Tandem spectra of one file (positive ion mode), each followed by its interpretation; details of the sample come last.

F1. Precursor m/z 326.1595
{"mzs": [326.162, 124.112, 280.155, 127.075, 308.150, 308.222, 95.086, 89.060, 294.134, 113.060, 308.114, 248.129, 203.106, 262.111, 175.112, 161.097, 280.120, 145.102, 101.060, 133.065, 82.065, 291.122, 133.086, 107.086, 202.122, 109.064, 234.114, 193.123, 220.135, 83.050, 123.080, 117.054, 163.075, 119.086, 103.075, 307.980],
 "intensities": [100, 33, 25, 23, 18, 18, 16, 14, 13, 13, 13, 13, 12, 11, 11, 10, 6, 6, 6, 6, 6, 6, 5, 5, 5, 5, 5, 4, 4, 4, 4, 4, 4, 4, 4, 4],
 "annotation": ["precursor", "C8H14N+", "C15H22NO4+ loss of CH2O2", "C7H11O2+", "C16H22NO5+ loss of H2O", "", "C7H11+", "C4H9O2+", "C15H20NO5+ loss of CH4O", "C6H9O2+", "", "C14H18NO3+ loss of C2H6O3", "C13H15O2+", "", "C12H15O+", "C11H13O+", "", "C11H13+", "C5H9O2+", "C9H9O+", "C5H8N+", "", "C6H13O3+", "C8H11+", "", "C7H9O+", "", "C12H17O2+", "", "C5H7O+", "C8H11O+", "C5H9O3+", "C10H11O2+", "C9H11+", "C5H11O2+", ""]}
ID: The ion is C16H24NO6+. (p = 0.99). RT 4.4 min.

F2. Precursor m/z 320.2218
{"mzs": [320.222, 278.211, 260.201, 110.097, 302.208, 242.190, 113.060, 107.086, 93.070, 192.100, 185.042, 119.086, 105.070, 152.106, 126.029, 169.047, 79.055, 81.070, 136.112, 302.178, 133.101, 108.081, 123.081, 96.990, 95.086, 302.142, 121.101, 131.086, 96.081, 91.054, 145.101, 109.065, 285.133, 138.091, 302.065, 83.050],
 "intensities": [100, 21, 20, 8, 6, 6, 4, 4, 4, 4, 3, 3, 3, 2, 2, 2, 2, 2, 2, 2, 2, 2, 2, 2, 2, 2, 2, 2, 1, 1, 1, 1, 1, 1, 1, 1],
 "annotation": ["precursor", "C17H28NO2+ loss of C2H2O", "C17H26NO+ loss of C2H4O2", "C7H12N+", "", "C17H24N+ loss of C2H6O3", "C6H9O2+", "C8H11+", "C7H9+", "", "", "C9H11+", "C8H9+", "C9H14NO+", "", "", "C6H7+", "C6H9+", "C9H14N+", "", "C10H13+", "C7H10N+", "C8H11O+", "", "C7H11+", "", "C9H13+", "C10H11+", "C6H10N+", "C7H7+", "C11H13+", "C7H9O+", "", "C8H12NO+", "", "C5H7O+"]}
ID: The ion is C19H30NO3+. (p = 1.00). RT 4.6 min.

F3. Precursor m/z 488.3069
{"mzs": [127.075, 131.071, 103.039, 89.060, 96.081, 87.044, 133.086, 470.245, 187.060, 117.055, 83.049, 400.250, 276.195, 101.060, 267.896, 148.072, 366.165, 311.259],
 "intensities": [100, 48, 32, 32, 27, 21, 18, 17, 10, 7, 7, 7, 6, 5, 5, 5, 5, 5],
 "annotation": ["C7H11O2+", "C6H11O3+", "C4H7O3+", "C4H9O2+", "", "C4H7O2+", "C6H13O3+", "", "C8H11O5+", "C5H9O3+", "C5H7O+", "", "", "C5H9O2+", "", "", "", "C19H35O3+"]}
ID: The ion is C21H46NO11+. (p = 0.99). RT 5.2 min.

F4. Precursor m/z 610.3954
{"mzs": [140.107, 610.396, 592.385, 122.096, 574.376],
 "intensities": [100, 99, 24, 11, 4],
 "annotation": ["C8H14NO+", "precursor", "C33H54NO8+ loss of H2O", "C8H12N+", "C33H52NO7+ loss of 2 H2O"]}
ID: Best ion formula, uncertain: C33H56NO9+. (p = 0.58). RT 5.1 min.

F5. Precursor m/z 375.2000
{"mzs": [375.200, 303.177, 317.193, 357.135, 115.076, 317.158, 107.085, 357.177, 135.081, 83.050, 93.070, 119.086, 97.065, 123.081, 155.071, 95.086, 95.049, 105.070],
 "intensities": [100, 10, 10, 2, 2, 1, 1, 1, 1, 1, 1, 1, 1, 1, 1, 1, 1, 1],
 "annotation": ["precursor", "C13H28NaO6+ loss of C3H4O2", "C14H30NaO6+ loss of C2H2O2", "", "C6H11O2+", "C13H26NaO7+ loss of C3H6O", "C8H11+", "", "C9H11O+", "C5H7O+", "C7H9+", "C9H11+", "C6H9O+", "C8H11O+", "C8H11O3+", "C7H11+", "C6H7O+", "C8H9+"]}
ID: Ion C16H32NaO8+, likely [M+Na]+ of C16H32O8; structure open. (p = 0.92). RT 5.2 min.

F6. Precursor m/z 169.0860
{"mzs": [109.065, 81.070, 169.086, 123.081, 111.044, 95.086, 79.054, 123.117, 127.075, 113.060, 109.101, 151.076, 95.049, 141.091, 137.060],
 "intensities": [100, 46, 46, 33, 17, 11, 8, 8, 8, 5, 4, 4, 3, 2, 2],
 "annotation": ["C7H9O+ loss of C2H4O2", "C6H9+ loss of C3H4O3", "precursor", "C8H11O+ loss of CH2O2", "C6H7O2+ loss of C3H6O", "", "C6H7+ loss of C3H6O3", "", "C7H11O2+ loss of C2H2O", "C6H9O2+ loss of C3H4O", "", "C9H11O2+ loss of H2O", "C6H7O+ loss of C3H6O2", "", "C8H9O2+ loss of CH4O"]}
ID: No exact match. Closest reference: Vanylglycol, COc1cc(C(O)CO)ccc1O ([M+H-H2O]+ 167.0703), shifted by +2.0157 (+H2). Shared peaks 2, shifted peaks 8. Ion formula C9H13O3+. Treat the relationship as a lead only. RT 5.1 min.

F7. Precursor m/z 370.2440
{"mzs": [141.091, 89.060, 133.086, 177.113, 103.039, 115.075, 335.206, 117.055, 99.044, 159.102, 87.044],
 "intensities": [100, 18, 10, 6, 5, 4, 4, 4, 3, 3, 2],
 "annotation": ["C8H13O2+", "C4H9O2+", "C6H13O3+", "C8H17O4+", "C4H7O3+", "", "", "", "", "", ""]}
ID: Ion C16H36NO8+, likely [M+NH4]+ of C16H32O8; structure open. (p = 0.96). RT 5.3 min.

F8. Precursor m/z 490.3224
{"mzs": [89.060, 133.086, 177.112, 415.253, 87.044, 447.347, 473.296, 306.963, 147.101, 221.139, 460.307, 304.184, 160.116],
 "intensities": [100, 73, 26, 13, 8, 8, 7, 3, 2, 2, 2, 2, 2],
 "annotation": ["C4H9O2+", "C6H13O3+", "C8H17O4+", "C18H39O10+ loss of C3H9NO", "C4H7O2+", "", "C21H45O11+ loss of NH3", "", "", "", "", "", ""]}
ID: Ion C21H48NO11+, likely [M+NH4]+ of C21H44O11; structure open. (p = 0.98). RT 4.4 min.
Chance of each structure for C21H44O11 [M+NH4]+: COCCOCCOCCOCCOCCOCCOCCOCCOCCOCCO, p=30%; OCCOCCOCCOCCOCCCOCCOCCOCCOCCOCCO (in silico), p=3%; CC(O)COCCOCCOCCOCCOCCOCCOCCOCCOCCO, p=3%; something else, p=64%

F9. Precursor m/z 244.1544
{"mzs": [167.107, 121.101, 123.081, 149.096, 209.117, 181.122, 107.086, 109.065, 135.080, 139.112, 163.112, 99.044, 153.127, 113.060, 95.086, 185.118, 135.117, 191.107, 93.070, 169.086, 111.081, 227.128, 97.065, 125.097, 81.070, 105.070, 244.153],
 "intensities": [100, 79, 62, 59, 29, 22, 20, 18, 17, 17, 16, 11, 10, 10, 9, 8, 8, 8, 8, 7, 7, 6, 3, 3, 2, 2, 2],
 "annotation": ["C10H15O2+ loss of C2H7NO2", "C9H13+", "C8H11O+", "C10H13O+ loss of C2H9NO3", "C12H17O3+ loss of H2O + NH3", "C11H17O2+ loss of CH5NO2", "C8H11+", "C7H9O+", "C9H11O+", "C9H15O+", "C11H15O+ loss of CH7NO3", "C5H7O2+", "C10H17O+ loss of C2H5NO3", "C6H9O2+", "C7H11+", "C10H17O3+ loss of C2H5NO", "C10H15+", "C12H15O2+ loss of 2 H2O + NH3", "C7H9+", "C9H13O3+ loss of C3H9NO", "C7H11O+", "C12H19O4+ loss of NH3", "", "", "", "", "precursor"]}
ID: The ion is C12H22NO4+. (p = 1.00). RT 5.0 min.

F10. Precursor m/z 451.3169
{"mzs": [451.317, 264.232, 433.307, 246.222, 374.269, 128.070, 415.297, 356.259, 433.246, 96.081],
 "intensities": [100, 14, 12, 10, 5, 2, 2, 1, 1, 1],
 "annotation": ["precursor", "C17H30NO+", "C25H41N2O4+ loss of H2O", "C17H28N+", "C23H36NO3+ loss of C2H7NO2", "C6H10NO2+", "C25H39N2O3+ loss of 2 H2O", "C23H34NO2+ loss of C2H9NO3", "", ""]}
ID: The ion is C25H43N2O5+. (p = 0.98). RT 5.1 min.

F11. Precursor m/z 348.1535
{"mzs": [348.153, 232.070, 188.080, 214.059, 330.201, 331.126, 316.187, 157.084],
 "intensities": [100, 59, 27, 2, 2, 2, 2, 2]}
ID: Unassigned. RT 4.9 min.

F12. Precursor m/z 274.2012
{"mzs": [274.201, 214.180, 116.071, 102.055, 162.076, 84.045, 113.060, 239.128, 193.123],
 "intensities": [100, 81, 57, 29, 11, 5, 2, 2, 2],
 "annotation": ["precursor", "C12H24NO2+ loss of C2H4O2", "C5H10NO2+", "C4H8NO2+", "C6H12NO4+", "C4H6NO+", "", "", ""]}
ID: The ion is C14H28NO4+. (p = 1.00). RT 5.1 min.

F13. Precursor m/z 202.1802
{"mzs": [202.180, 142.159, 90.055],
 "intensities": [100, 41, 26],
 "annotation": ["precursor", "C9H20N+ loss of C2H4O2", "C3H8NO2+"]}
ID: Ion C11H24NO2+, likely [M+H]+ of C11H23NO2; structure open. (p = 0.97). RT 5.1 min.

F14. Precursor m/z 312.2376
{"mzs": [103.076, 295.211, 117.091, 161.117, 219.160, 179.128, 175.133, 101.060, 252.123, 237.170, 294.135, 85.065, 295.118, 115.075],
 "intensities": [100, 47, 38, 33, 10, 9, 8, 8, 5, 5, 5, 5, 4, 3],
 "annotation": ["C5H11O2+", "C14H31O6+ loss of NH3", "C6H13O2+", "C8H17O3+", "C11H23O4+ loss of C3H11NO2", "C8H19O4+", "", "C5H9O2+", "", "C11H25O5+ loss of C3H9NO", "", "C5H9O+", "", ""]}
ID: Ion C14H34NO6+, likely [M+NH4]+ of C14H30O6; structure open. (p = 0.98). RT 4.8 min.
Chance of each structure for C14H30O6 [M+NH4]+: OCCCOCCCOCCCOCCOCCCO (in silico), p=10%; OCCCOCCCOCCCOCCCOCCO (in silico), p=3%; something else, p=87%

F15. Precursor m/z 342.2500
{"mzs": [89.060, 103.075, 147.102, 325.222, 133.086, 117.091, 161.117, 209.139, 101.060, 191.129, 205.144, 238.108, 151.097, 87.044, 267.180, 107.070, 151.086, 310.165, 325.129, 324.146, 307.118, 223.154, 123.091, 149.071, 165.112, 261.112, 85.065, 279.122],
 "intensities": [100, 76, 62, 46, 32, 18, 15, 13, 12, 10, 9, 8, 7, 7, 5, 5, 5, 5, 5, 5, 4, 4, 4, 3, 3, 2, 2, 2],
 "annotation": ["C4H9O2+", "C5H11O2+", "C7H15O3+", "C15H33O7+ loss of NH3", "C6H13O3+", "C6H13O2+", "C8H17O3+", "C9H21O5+", "C5H9O2+", "", "", "", "C6H15O4+", "C4H7O2+", "C12H27O6+ loss of C3H9NO", "C4H11O3+", "", "", "", "", "", "C10H23O5+", "", "", "", "", "", ""]}
ID: Ion C15H36NO7+, likely [M+NH4]+ of C15H32O7; structure open. (p = 0.92). RT 4.5 min.

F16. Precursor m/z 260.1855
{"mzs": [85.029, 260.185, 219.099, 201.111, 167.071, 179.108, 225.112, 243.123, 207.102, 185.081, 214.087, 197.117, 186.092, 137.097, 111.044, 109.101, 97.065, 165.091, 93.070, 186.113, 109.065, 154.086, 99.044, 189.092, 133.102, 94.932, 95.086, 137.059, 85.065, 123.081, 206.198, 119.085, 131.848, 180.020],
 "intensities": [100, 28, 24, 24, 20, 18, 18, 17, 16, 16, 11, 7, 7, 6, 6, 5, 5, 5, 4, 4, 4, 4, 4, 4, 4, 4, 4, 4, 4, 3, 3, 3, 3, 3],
 "annotation": ["C4H5O2+", "precursor", "", "C10H17O4+ loss of C3H9N", "", "C11H15O2+ loss of C2H11NO2", "", "", "", "", "", "C11H17O3+ loss of C2H9NO", "", "C9H13O+", "C6H7O2+", "C8H13+", "C6H9O+", "C10H13O2+ loss of C3H13NO2", "C7H9+", "C9H16NO3+ loss of C4H10O", "C7H9O+", "", "", "", "", "", "", "", "", "", "", "", "", ""]}
ID: The ion is C13H26NO4+. (p = 0.95). RT 4.5 min.

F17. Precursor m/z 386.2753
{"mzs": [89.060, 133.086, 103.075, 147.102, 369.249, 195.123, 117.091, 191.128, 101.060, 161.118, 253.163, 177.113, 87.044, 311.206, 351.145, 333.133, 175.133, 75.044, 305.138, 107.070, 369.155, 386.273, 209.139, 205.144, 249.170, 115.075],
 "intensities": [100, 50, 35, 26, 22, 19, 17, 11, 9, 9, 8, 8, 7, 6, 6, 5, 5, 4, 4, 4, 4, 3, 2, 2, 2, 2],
 "annotation": ["C4H9O2+", "C6H13O3+", "C5H11O2+", "C7H15O3+", "C17H37O8+ loss of NH3", "C8H19O5+", "C6H13O2+", "C9H19O4+", "C5H9O2+", "C8H17O3+", "", "C8H17O4+", "C4H7O2+", "C14H31O7+ loss of C3H9NO", "", "", "C9H19O3+", "C3H7O2+", "", "", "", "precursor", "", "", "", ""]}
ID: Ion C17H40NO8+, likely [M+NH4]+ of C17H36O8; structure open. (p = 0.94). RT 4.7 min.

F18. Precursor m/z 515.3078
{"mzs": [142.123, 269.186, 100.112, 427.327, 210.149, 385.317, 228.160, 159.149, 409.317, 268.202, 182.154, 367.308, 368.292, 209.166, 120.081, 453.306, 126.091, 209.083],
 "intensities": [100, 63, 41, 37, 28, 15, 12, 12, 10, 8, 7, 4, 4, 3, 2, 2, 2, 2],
 "annotation": ["C8H16NO+", "C14H25N2O3+", "C6H14N+", "C22H43N4O4+ loss of C2O4", "C12H20NO2+", "C20H41N4O3+", "C12H22NO3+", "C8H19N2O+", "C22H41N4O3+", "C14H26N3O2+", "C11H20NO+", "", "", "", "", "", "", ""]}
ID: Ion C24H43N4O8+, likely [M+H]+ of C24H42N4O8; structure open. (p = 0.94). RT 4.5 min.
Chance of each structure for C24H42N4O8 [M+H]+: O=C(O)CC(=O)NCCCCCCNC(=O)CCCCC(=O)NCCCCCCNC(=O)CC(=O)O (in silico), p=18%; something else, p=82%

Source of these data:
Sample origin: Pseudo-nitzschia subpacifica
Mass spectrometer: Q-Exactive
Material: culture dissolved organic matter
Extract: unfiltered
Project: Pseudonitzschia Metabolomes
Accession: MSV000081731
